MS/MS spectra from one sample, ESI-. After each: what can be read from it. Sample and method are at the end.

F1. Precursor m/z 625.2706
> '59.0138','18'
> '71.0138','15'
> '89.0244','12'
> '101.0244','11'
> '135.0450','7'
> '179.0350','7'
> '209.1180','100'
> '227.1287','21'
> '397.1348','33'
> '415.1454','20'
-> The ion is C27H45O16-. Estimated probability 0.98. Energy setting: 27.5.
Peak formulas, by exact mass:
- 227.1287 C12H19O4-
- 209.1180 C12H17O3-
- 179.0350 C9H7O4-
- 135.0450 C8H7O2-
- 101.0244 C4H5O3-
- 89.0244 C3H5O3-
- 71.0138 C3H3O2-
- 59.0138 C2H3O2-

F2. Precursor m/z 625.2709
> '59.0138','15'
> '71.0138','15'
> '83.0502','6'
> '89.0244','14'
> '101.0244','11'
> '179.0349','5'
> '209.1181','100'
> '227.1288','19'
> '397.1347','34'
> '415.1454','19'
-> C27H45O16-; most likely C27H46O16 as [M-H]-. No structure assigned. Estimated probability 0.97. Energy setting: 27.5.
Peak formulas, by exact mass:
- 227.1288 C12H19O4-
- 209.1181 C12H17O3-
- 179.0349 C9H7O4-
- 101.0244 C4H5O3-
- 89.0244 C3H5O3-
- 83.0502 C5H7O-
- 71.0138 C3H3O2-
- 59.0138 C2H3O2-

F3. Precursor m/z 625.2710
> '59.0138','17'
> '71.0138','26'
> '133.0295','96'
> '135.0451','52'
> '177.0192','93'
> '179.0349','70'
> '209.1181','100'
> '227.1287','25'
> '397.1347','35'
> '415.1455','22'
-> Formula C30H36F2N8O5 ([M-H]-), rings plus double bonds: 16. No structure assigned. Energy setting: 27.5.
Peak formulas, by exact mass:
- 135.0451 C8H7O2-
- 133.0295 C8H5O2-
- 71.0138 C3H3O2-
- 59.0138 C2H3O2-

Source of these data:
Organism listed for the study: Solanum nigrum
MS platform: Q Exactive
Project: Reference metabolome of Solanum nigrum, several tissues, redundant spectra removed
